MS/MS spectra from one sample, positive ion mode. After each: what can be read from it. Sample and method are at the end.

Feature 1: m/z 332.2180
70.065 (3), 72.081 (36, C4H10N+), 84.081 (7, C5H10N+), 86.096 (100, C5H12N+), 102.055 (3), 129.102 (5, C6H13N2O+), 142.008 (2), 143.117 (4), 144.066 (4, C6H10NO3+ (loss of C9H20N2O2)), 162.076 (4), 174.040 (3), 185.165 (52, C10H21N2O+ (loss of C5H9NO4)), 199.180 (11, C11H23N2O+ (loss of C4H7NO4)), 213.160 (15, C11H21N2O2+ (loss of C4H9NO3)), 215.139 (6, C10H19N2O3+ (loss of C5H11NO2)), 219.134 (3), 274.763 (3), 300.964 (3)
Call: C15H30N3O5+; most likely C15H29N3O5 as [M+H]+. No structure assigned. Elutes at 0.7 min.
Structure candidates for C15H29N3O5 [M+H]+, most likely first: Leu-Val-Thr, CC(C)CC(N)C(=O)NC(C(=O)NC(C(=O)O)C(C)O)C(C)C, p=9% | Ile-Val-Thr, CCC(C)C(N)C(=O)NC(C(=O)NC(C(=O)O)C(C)O)C(C)C, p=3% | not listed, p=88%

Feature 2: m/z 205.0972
107.085 (2), 118.065 (9, C8H8N+ (loss of C3H5NO2)), 120.081 (22), 130.065 (3, C9H8N+ (loss of C2H5NO2)), 131.086 (2), 132.081 (10, C9H10N+ (loss of C2H3NO2)), 142.064 (2, C10H8N+ (loss of CH5NO2)), 144.081 (16, C10H10N+ (loss of CH3NO2)), 146.060 (88, C9H8NO+ (loss of C2H5NO)), 159.080 (2), 159.092 (12, C10H11N2+ (loss of CH2O2)), 164.040 (3), 170.060 (4, C11H8NO+ (loss of H2O + NH3)), 187.088 (2), 188.070 (100, C11H10NO2+ (loss of NH3)), 205.099 (4, precursor)
Call: C11H12N2O2, seen as [M+H]+. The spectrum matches Tryptophan, NC(Cc1c[nH]c2ccccc12)C(=O)O (MSI level 2). Alternative with the same formula: O=C(O)CNCc1c[nH]c2ccccc12. Elutes at 0.8 min.

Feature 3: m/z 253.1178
60.045 (58, C2H6NO+ (loss of C10H11NO3)), 87.055 (4, C3H7N2O+ (loss of C9H10O3)), 120.081 (85, C8H10N+ (loss of C4H7NO4)), 131.049 (2, C9H7O+ (loss of C3H10N2O3)), 162.091 (3, C10H12NO+ (loss of C2H5NO3)), 166.086 (100, C9H12NO2+ (loss of C3H5NO2)), 207.112 (21, C11H15N2O2+ (loss of CH2O2)), 235.107 (3, C12H15N2O3+ (loss of H2O)), 253.119 (7, precursor)
Call: Tentative: Ser-phe (C12H16N2O4, [M+H]+), NC(CO)C(=O)NC(Cc1ccccc1)C(=O)O, or a close isomer. Elutes at 0.9 min.

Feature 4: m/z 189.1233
72.081 (4, C4H10N+ (loss of C4H7NO3)), 74.024 (3), 75.055 (2), 86.096 (100, C5H12N+ (loss of C3H5NO3)), 102.055 (59, C4H8NO2+ (loss of C4H9NO)), 116.071 (2), 132.102 (60, C6H14NO2+ (loss of C2H3NO)), 143.118 (36, C7H15N2O+ (loss of CH2O2)), 144.102 (18, C7H14NO2+ (loss of CH3NO)), 189.122 (4, precursor)
Call: C8H17N2O3+; most likely C8H16N2O3 as [M+H]+. No structure assigned. Elutes at 0.7 min.
Structure candidates for C8H16N2O3 [M+H]+, most likely first: Gly-Ile, CCC(C)C(NC(=O)CN)C(=O)O, p=14% | Gly-Leu, CC(C)CC(NC(=O)CN)C(=O)O, p=7% | not listed, p=79%

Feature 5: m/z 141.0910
55.018 (10, C3H3O+ (loss of C5H10O)), 67.055 (7, C5H7+ (loss of C3H6O2)), 71.049 (8, C4H7O+ (loss of C4H6O)), 72.937 (14), 81.070 (7, C6H9+ (loss of C2H4O2)), 84.081 (5), 90.948 (7), 95.049 (15, C6H7O+ (loss of C2H6O)), 95.086 (20, C7H11+ (loss of CH2O2)), 97.065 (100, C6H9O+ (loss of C2H4O)), 99.044 (9, C5H7O2+ (loss of C3H6)), 100.076 (8), 113.107 (5), 113.964 (26), 117.966 (5), 123.080 (10, C8H11O+ (loss of H2O)), 131.974 (13), 141.091 (11, precursor)
Call: Ion formula C8H13O2+; adduct and structure open. Elutes at 0.6 min.

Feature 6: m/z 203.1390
69.070 (4, C5H9+ (loss of C4H10N2O3)), 70.065 (6, C4H8N+ (loss of C5H11NO3)), 84.081 (3), 86.097 (100, C5H12N+ (loss of C4H7NO3)), 116.071 (7, C5H10NO2+ (loss of C4H9NO)), 130.065 (3), 157.076 (18), 203.137 (2, precursor)
Call: C9H19N2O3+; most likely C9H18N2O3 as [M+H]+. No structure assigned. Elutes at 0.4 min.
Structure candidates for C9H18N2O3 [M+H]+, most likely first: Ala-Ile, CCC(C)C(NC(=O)C(C)N)C(=O)O, p=23% | Ala-Leu, CC(C)CC(NC(=O)C(C)N)C(=O)O, p=4% | not listed, p=73%

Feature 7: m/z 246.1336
70.065 (5, C4H8N+ (loss of C7H12O5)), 72.081 (10, C4H10N+ (loss of C7H10O5)), 84.081 (21, C5H10N+ (loss of C6H10O5)), 86.096 (34, C5H12N+ (loss of C6H8O5)), 87.032 (13), 88.039 (6, C3H6NO2+ (loss of C8H14O3)), 98.096 (6, C6H12N+ (loss of C5H8O5)), 129.102 (10), 130.086 (7, C6H12NO2+ (loss of C5H8O3)), 131.058 (26), 147.113 (9), 164.107 (5, C10H14NO+ (loss of CH6O4)), 175.119 (5), 182.117 (22, C10H16NO2+ (loss of CH2O2 + H2O)), 200.128 (100, C10H18NO3+ (loss of CH2O2)), 218.139 (11, C10H20NO4+ (loss of CO)), 228.123 (36, C11H18NO4+ (loss of H2O)), 246.133 (30, precursor)
Call: Ion formula C11H20NO5+; adduct and structure open. Class: Carboxylic acids and derivatives. Elutes at 0.4 min.

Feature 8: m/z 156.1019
67.055 (3, C5H7+ (loss of C3H7NO2)), 83.049 (2, C5H7O+ (loss of C3H7NO)), 86.060 (1, C4H8NO+ (loss of C4H6O)), 86.097 (2, C5H12N+ (loss of C3H2O2)), 93.070 (2, C7H9+ (loss of CH5NO2)), 95.073 (1), 95.086 (2, C7H11+ (loss of CH3NO2)), 98.060 (2, C5H8NO+ (loss of C3H6O)), 100.076 (2, C5H10NO+ (loss of C3H4O)), 110.071 (1), 110.097 (7, C7H12N+ (loss of CH2O2)), 112.076 (13, C6H10NO+ (loss of C2H4O)), 120.081 (1, C8H10N+ (loss of 2 H2O)), 128.107 (1, C7H14NO+ (loss of CO)), 138.055 (2), 138.091 (25, C8H12NO+ (loss of H2O)), 139.076 (6, C8H11O2+ (loss of NH3)), 156.102 (100, precursor)
Call: Ion formula C8H14NO2+; adduct and structure open. Elutes at 0.8 min.

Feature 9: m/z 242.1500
83.060 (100, C4H7N2+ (loss of C7H13NO3)), 84.081 (5, C5H10N+ (loss of C6H10N2O3)), 86.097 (6, C5H12N+ (loss of C6H8N2O3)), 129.066 (3), 129.102 (9, C6H13N2O+ (loss of C5H7NO2)), 196.144 (30, C10H18N3O+ (loss of CH2O2)), 225.159 (5), 242.150 (72, precursor)
Call: Ion formula C11H20N3O3+; adduct and structure open. Elutes at 0.6 min.

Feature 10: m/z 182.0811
91.054 (8, C7H7+ (loss of C2H5NO3)), 95.049 (4, C6H7O+ (loss of C3H5NO2)), 119.049 (24, C8H7O+ (loss of CH5NO2)), 123.044 (39, C7H7O2+ (loss of C2H5NO)), 136.076 (100, C8H10NO+ (loss of CH2O2)), 147.044 (20, C9H7O2+ (loss of H2O + NH3)), 165.055 (38, C9H9O3+ (loss of NH3)), 182.081 (4, precursor)
Call: C9H11NO3, seen as [M+H]+. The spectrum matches Tyrosine, NC(Cc1ccc(O)cc1)C(=O)O (MSI level 2). Elutes at 0.4 min.

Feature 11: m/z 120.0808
91.054 (3, C7H7+ (loss of CH3N)), 93.070 (10, C7H9+ (loss of HCN)), 95.049 (1), 103.054 (32, C8H7+ (loss of NH3)), 118.065 (1), 120.081 (100, precursor)
Call: Ion formula C8H10N+; adduct and structure open. Elutes at 0.5 min.

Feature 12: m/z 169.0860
70.065 (11), 71.049 (11, C4H7O+ (loss of C5H6O2)), 81.070 (49, C6H9+ (loss of C3H4O3)), 84.081 (12), 95.085 (37, C7H11+ (loss of C2H2O3)), 97.065 (19, C6H9O+ (loss of C3H4O2)), 99.044 (28, C5H7O2+ (loss of C4H6O)), 99.080 (40, C6H11O+ (loss of C3H2O2)), 109.065 (73, C7H9O+ (loss of C2H4O2)), 111.044 (16, C6H7O2+ (loss of C3H6O)), 111.080 (20, C7H11O+ (loss of C2H2O2)), 123.080 (71, C8H11O+ (loss of CH2O2)), 127.075 (18, C7H11O2+ (loss of C2H2O)), 141.038 (23), 141.054 (24, C7H9O3+ (loss of C2H4)), 141.091 (100, C8H13O2+ (loss of CO)), 151.075 (47, C9H11O2+ (loss of H2O)), 169.086 (30, precursor)
Call: The ion is best explained as C9H13O3+. Elutes at 0.7 min.

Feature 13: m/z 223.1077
120.081 (100, C8H10N+ phenylalanine immonium), 149.060 (2, C9H9O2+ (*C(Cc1ccccc1)C(=O)O)), 166.086 (51, C9H12NO2+ (*NC(Cc1ccccc1)C(=O)O)), 177.102 (16, C10H13N2O+ (loss of CH2O2)), 223.109 (2, precursor)
Call: Level 2: Glycyl-L-phenylalanine | C11H14N2O3 | [M+H]+ | NCC(=O)NC(Cc1ccccc1)C(=O)O. Elutes at 0.8 min.

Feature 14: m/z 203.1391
69.070 (3), 70.065 (5, C4H8N+ (loss of C5H11NO3)), 72.081 (17, C4H10N+ (loss of C5H9NO3)), 84.081 (4, C5H10N+ (loss of C4H9NO3)), 84.960 (4), 86.096 (100, C5H12N+ (loss of C4H7NO3)), 101.060 (5, C5H9O2+ (loss of C4H10N2O)), 102.055 (96, C4H8NO2+ (loss of C5H11NO)), 102.970 (4), 105.931 (3), 111.044 (6, C6H7O2+ (loss of C3H12N2O)), 116.070 (10, C5H10NO2+ (loss of C4H9NO)), 129.055 (4, C6H9O3+ (loss of C3H10N2)), 132.102 (95, C6H14NO2+ (loss of C3H5NO)), 144.102 (48, C7H14NO2+ (loss of C2H5NO)), 157.133 (13, C8H17N2O+ (loss of CH2O2)), 185.011 (6), 203.140 (8, precursor)
Call: C9H19N2O3+; most likely C9H18N2O3 as [M+H]+. No structure assigned. Elutes at 0.8 min.
Structure candidates for C9H18N2O3 [M+H]+, most likely first: Ala-Ile, CCC(C)C(NC(=O)C(C)N)C(=O)O, p=15% | Ala-Leu, CC(C)CC(NC(=O)C(C)N)C(=O)O, p=8% | not listed, p=77%

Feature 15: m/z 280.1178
70.065 (27, C4H8N+), 72.081 (15, C4H10N+), 91.054 (17, C7H7+ (loss of C7H11NO5)), 116.071 (41, C5H10NO2+ (loss of C9H8O3)), 117.074 (18), 120.081 (69, C8H10N+ (loss of C6H8O5)), 130.065 (17, C9H8N+ (loss of C5H10O5)), 131.058 (31), 132.081 (28, C9H10N+ (loss of C5H8O5)), 136.076 (36, C8H10NO+ (loss of C6H8O4)), 137.079 (34), 144.081 (17, C10H10N+ (loss of C4H8O5)), 156.081 (13, C11H10N+ (loss of C3H8O5)), 198.091 (14, C13H12NO+ (loss of CH6O4)), 216.102 (18, C13H14NO2+ (loss of CH2O2 + H2O)), 234.113 (100, C13H16NO3+ (loss of CH2O2)), 262.107 (58, C14H16NO4+ (loss of H2O)), 280.116 (46, precursor)
Call: Ion formula C14H18NO5+; adduct and structure open. Class: Carboxylic acids and derivatives. Elutes at 0.6 min.
Structure candidates for C14H19NO6 [M+H-H2O]+, most likely first: O=C(O)C(Cc1ccccc1)NCC(=O)C(O)C(O)CO, p=27% | O=C(O)C(Cc1ccccc1)NCC1(O)OCC(O)C1O, p=11% | not listed, p=62%

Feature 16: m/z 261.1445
69.070 (3, C5H9+ (loss of C6H12N2O5)), 84.045 (2, C4H6NO+ (loss of C7H15NO4)), 84.081 (31, C5H10N+ (loss of C6H11NO5)), 85.084 (15), 86.097 (100, C5H12N+ (loss of C6H9NO5)), 87.100 (2), 129.102 (7, C6H13N2O+ (loss of C5H8O4)), 130.050 (4, C5H8NO3+ (loss of C6H13NO2)), 130.086 (4, C6H12NO2+ (loss of C5H9NO3)), 130.106 (5), 131.090 (3), 147.113 (4, C6H15N2O2+ (loss of C5H6O3)), 148.060 (19, C5H10NO4+ (loss of C6H11NO)), 148.117 (4), 172.133 (3), 244.174 (5), 261.144 (7, precursor)
Call: Formula C11H20N2O5, ion [M+H]+. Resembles Leu-Glu (CC(C)CC(N)C(=O)NC(CCC(=O)O)C(=O)O) but not peak for peak; possibly an isomer. Elutes at 0.4 min.

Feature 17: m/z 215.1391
55.055 (3, C4H7+ (loss of C6H12N2O3)), 70.065 (41, C4H8N+ pyrrolinium (proline/pyrrolidine immonium)), 72.081 (58, C4H10N+ valine immonium), 86.096 (5, C5H12N+ (loss of C5H7NO3)), 101.071 (2), 116.071 (100, C5H10NO2+ (*N1CCCC1C(=O)O)), 187.144 (3), 215.139 (14, precursor)
Call: [M+H]+, C10H18N2O3, CC(C)C(N)C(=O)N1CCCC1C(=O)O, Valylproline [level 2]. Elutes at 0.5 min.

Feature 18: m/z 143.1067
55.055 (12, C4H7+ (loss of C4H8O2)), 57.070 (11, C4H9+ (loss of C4H6O2)), 59.050 (3), 67.055 (6, C5H7+ (loss of C3H8O2)), 69.034 (6, C4H5O+ (loss of C4H10O)), 71.049 (100, C4H7O+ (loss of C4H8O)), 73.065 (13, C4H9O+ (loss of C4H6O)), 79.054 (5, C6H7+ (loss of C2H8O2)), 81.070 (5, C6H9+ (loss of C2H6O2)), 83.049 (11, C5H7O+ (loss of C3H8O)), 83.086 (10, C6H11+ (loss of C2H4O2)), 85.065 (52, C5H9O+ (loss of C3H6O)), 86.097 (17), 97.101 (20, C7H13+ (loss of CH2O2)), 107.086 (49, C8H11+ (loss of 2 H2O)), 120.023 (3), 125.096 (33, C8H13O+ (loss of H2O)), 143.107 (14, precursor)
Call: Formula C8H14O2 ([M+H]+), rings plus double bonds: 2. No structure assigned. Elutes at 0.8 min.

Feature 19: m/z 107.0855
53.039 (2), 65.039 (10, C5H5+ (loss of C3H6)), 67.055 (5, C5H7+ (loss of C3H4)), 79.054 (62, C6H7+ (loss of C2H4)), 91.054 (100, C7H7+ (loss of CH4)), 92.062 (3), 95.049 (6), 97.008 (13), 105.070 (39), 107.085 (77, precursor)
Call: Ion formula C8H11+; adduct and structure open. Elutes at 0.8 min.

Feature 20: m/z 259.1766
57.070 (10, C4H9+ (*CCCC)), 60.056 (7), 70.065 (16, C4H8N+ (loss of C7H15N3O3)), 84.081 (6), 86.096 (6, C5H12N+ (loss of C6H11N3O3)), 112.087 (8, C5H10N3+ (loss of C6H13NO3)), 113.071 (4, C5H9N2O+ (loss of C6H14N2O2)), 114.102 (5, C5H12N3+ (loss of C6H11NO3)), 115.087 (10, C5H11N2O+ (loss of C6H12N2O2)), 116.071 (12, C5H10NO2+ (loss of C6H13N3O)), 130.097 (4, C5H12N3O+ (loss of C6H11NO2)), 158.092 (37, C6H12N3O2+ (*C(CCCN=C(N)N)C(=O)O)), 175.119 (26, C6H15N4O2+ (*NC(CCCN=C(N)N)C(=O)O)), 199.143 (9, C10H19N2O2+ (loss of CH4N2O)), 200.128 (20, C10H18NO3+ (*CCCC(NC(=O)CCCC)C(=O)O)), 241.166 (4, C11H21N4O2+ (loss of H2O)), 242.150 (20, C11H20N3O3+ (loss of NH3)), 259.177 (100, precursor)
Call: Arg-C5:0, C11H22N4O3, [M+H]+, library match (level 2). SMILES CCCCC(=O)NC(CCCN=C(N)N)C(=O)O. Elutes at 0.6 min.

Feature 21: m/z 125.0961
55.018 (8, C3H3O+ (loss of C5H10)), 55.055 (18, C4H7+ (loss of C4H6O)), 55.935 (15), 57.034 (6, C3H5O+ (loss of C5H8)), 69.034 (27, C4H5O+ (loss of C4H8)), 69.070 (8, C5H9+ (loss of C3H4O)), 79.054 (26, C6H7+ (loss of C2H6O)), 81.070 (16, C6H9+ (loss of C2H4O)), 83.049 (38, C5H7O+ (loss of C3H6)), 84.960 (23), 91.054 (7, C7H7+ (loss of CH6O)), 97.065 (29, C6H9O+ (loss of C2H4)), 102.970 (6), 107.049 (9), 107.085 (56, C8H11+ (loss of H2O)), 110.036 (10), 111.044 (7), 125.096 (100, precursor)
Call: Ion formula C8H13O+; adduct and structure open. Elutes at 0.8 min.

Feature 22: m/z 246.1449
69.070 (23, C5H9+ (loss of C5H11N3O4)), 72.081 (13, C4H10N+ (loss of C6H10N2O4)), 84.081 (22, C5H10N+ (loss of C5H10N2O4)), 86.097 (52, C5H12N+ (loss of C5H8N2O4)), 87.055 (60, C3H7N2O+ (loss of C7H13NO3)), 98.024 (12, C4H4NO2+ (loss of C6H16N2O2)), 110.024 (24, C5H4NO2+ (loss of C5H16N2O2)), 129.102 (11, C6H13N2O+ (loss of C4H7NO3)), 130.086 (11, C6H12NO2+ (loss of C4H8N2O2)), 132.102 (19, C6H14NO2+ (loss of C4H6N2O2)), 141.102 (70, C7H13N2O+ (loss of C3H7NO3)), 147.113 (18, C6H15N2O2+ (loss of C4H5NO2)), 166.086 (100, C9H12NO2+ (loss of CH8N2O2)), 183.113 (13, C9H15N2O2+ (loss of CH5NO2)), 187.108 (58, C8H15N2O3+ (loss of C2H5NO)), 200.125 (31), 212.092 (80), 229.118 (28, C10H17N2O4+ (loss of NH3))
Call: C10H20N3O4+; most likely C10H19N3O4 as [M+H]+. No structure assigned. Elutes at 0.5 min.
Structure candidates for C10H19N3O4 [M+H]+, most likely first: Asparaginyl-Isoleucine, CCC(C)C(NC(=O)C(N)CC(N)=O)C(=O)O, p=18% | Asn-Leu, CC(C)CC(NC(=O)C(N)CC(N)=O)C(=O)O, p=4% | not listed, p=78%

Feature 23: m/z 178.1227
56.965 (2), 58.066 (5, C3H8N+ (loss of C8H8O)), 83.049 (2), 91.054 (6, C7H7+ (loss of C4H9NO)), 94.065 (61, C6H8N+ (loss of C5H8O)), 103.053 (2), 119.049 (16, C8H7O+ (loss of C3H9N)), 122.060 (3, C7H8NO+ (loss of C4H8)), 132.081 (5, C9H10N+ (loss of C2H6O)), 134.096 (5, C9H12N+ (loss of C2H4O)), 136.075 (6, C8H10NO+ (loss of C3H6)), 137.059 (3), 146.060 (16), 150.091 (4, C9H12NO+ (loss of C2H4)), 160.075 (7), 160.112 (2), 172.952 (6), 178.122 (100, precursor)
Call: C11H16NO+; most likely C11H15NO as [M+H]+. No structure assigned. Elutes at 0.6 min.

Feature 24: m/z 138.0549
55.935 (7), 65.039 (12, C5H5+ (loss of C2H3NO2)), 67.055 (100, C5H7+ (loss of C2HNO2)), 82.065 (6, C5H8N+ (loss of C2O2)), 88.968 (2), 92.049 (5, C6H6N+ (loss of CH2O2)), 93.070 (3), 94.065 (12, C6H8N+ (loss of CO2)), 95.049 (25, C6H7O+ (loss of HNCO)), 96.044 (3), 109.052 (3), 110.060 (13, C6H8NO+ (loss of CO)), 110.096 (3), 114.971 (3), 120.044 (7, C7H6NO+ (loss of H2O)), 121.065 (4), 128.951 (10), 138.055 (97, precursor)
Call: Ion formula C7H8NO2+; adduct and structure open. Elutes at 0.7 min.

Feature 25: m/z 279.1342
70.065 (43, C4H8N+ pyrrolinium (proline/pyrrolidine immonium)), 74.060 (4), 86.097 (3), 88.039 (2), 91.054 (4, C7H7+ benzyl/tropylium), 114.055 (5, C5H8NO2+ (*N1CCCC1C(=O)O)), 116.071 (98, C5H10NO2+ (*N1CCCC1C(=O)O)), 119.049 (6, C8H7O+ (loss of C6H12N2O3)), 121.065 (2, C8H9O+ (loss of C6H10N2O3)), 136.076 (100, C8H10NO+ tyrosine immonium), 147.044 (4, C9H7O2+ (loss of C5H12N2O2)), 166.053 (2), 169.133 (3), 180.069 (3), 181.054 (4), 215.139 (9), 262.108 (4, C14H16NO4+ (loss of NH3)), 279.134 (18, precursor)
Call: [M+H]+ of tyrosyl-proline (C14H18N2O4); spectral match. NC(Cc1ccc(O)cc1)C(=O)N1CCCC1C(=O)O. Elutes at 0.5 min.

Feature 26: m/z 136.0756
91.054 (100, C7H7+ (loss of CH3NO)), 107.049 (3), 108.044 (4, C6H6NO+ (loss of C2H4)), 109.065 (3), 110.035 (2), 118.065 (4, C8H8N+ (loss of H2O)), 119.049 (52, C8H7O+ (loss of NH3)), 136.076 (62, precursor)
Call: Ion formula C8H10NO+; adduct and structure open. May be an in-source fragment. Elutes at 0.4 min.

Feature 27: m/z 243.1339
69.070 (3), 70.065 (2), 72.081 (2), 83.061 (15, C4H7N2+ (loss of C7H12O4)), 84.045 (68, C4H6NO+ (loss of C7H13NO3)), 84.081 (6, C5H10N+ (loss of C6H9NO4)), 86.097 (100, C5H12N+ (loss of C6H7NO4)), 129.066 (13, C5H9N2O2+ (loss of C6H10O2)), 129.102 (2), 130.106 (2), 132.102 (53, C6H14NO2+ (loss of C5H5NO2)), 141.066 (4, C6H9N2O2+ (loss of C5H10O2)), 197.128 (48, C10H17N2O2+ (loss of CH2O2)), 225.124 (2), 243.132 (7, precursor)
Call: Ion formula C11H19N2O4+; adduct and structure open. Elutes at 0.6 min.

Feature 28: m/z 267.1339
56.050 (8, C3H6N+), 58.066 (4, C3H8N+), 72.081 (7, C4H10N+ (loss of C9H9NO4)), 74.060 (100, C3H8NO+ (loss of C10H11NO3)), 84.044 (3, C4H6NO+ (loss of C9H13NO3)), 101.071 (2, C4H9N2O+ (loss of C9H10O3)), 120.081 (41, C8H10N+ phenylalanine immonium), 137.060 (6, C8H9O2+ (loss of C5H10N2O2)), 166.086 (54, C9H12NO2+ (*NC(Cc1ccccc1)C(=O)O)), 221.129 (10, C12H17N2O2+ (loss of CH2O2)), 249.124 (4, C13H17N2O3+ (loss of H2O)), 250.144 (11), 267.132 (9, precursor)
Call: Level 2: H-Thr-Phe-OH | C13H18N2O4 | [M+H]+ | CC(O)C(N)C(=O)NC(Cc1ccccc1)C(=O)O. Elutes at 0.9 min.

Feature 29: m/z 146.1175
55.055 (3), 60.081 (10, C3H10N+ (loss of C4H6O2)), 69.070 (6, C5H9+ (loss of C2H7NO2)), 72.081 (4, C4H10N+ (loss of C3H6O2)), 83.086 (5, C6H11+ (loss of CH5NO2)), 84.081 (16, C5H10N+ (loss of C2H6O2)), 86.097 (12, C5H12N+ (loss of C2H4O2)), 87.044 (8, C4H7O2+ (loss of C3H9N)), 91.054 (5), 100.112 (100, C6H14N+ (loss of CH2O2)), 118.065 (13), 119.049 (4), 122.019 (3), 124.015 (9), 128.049 (25), 129.102 (3), 130.086 (3), 146.117 (14, precursor)
Call: Ion formula C7H16NO2+; adduct and structure open. Elutes at 0.7 min.

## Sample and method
Source given for the study: environmental samples
MS platform: Q Exactive
Preparation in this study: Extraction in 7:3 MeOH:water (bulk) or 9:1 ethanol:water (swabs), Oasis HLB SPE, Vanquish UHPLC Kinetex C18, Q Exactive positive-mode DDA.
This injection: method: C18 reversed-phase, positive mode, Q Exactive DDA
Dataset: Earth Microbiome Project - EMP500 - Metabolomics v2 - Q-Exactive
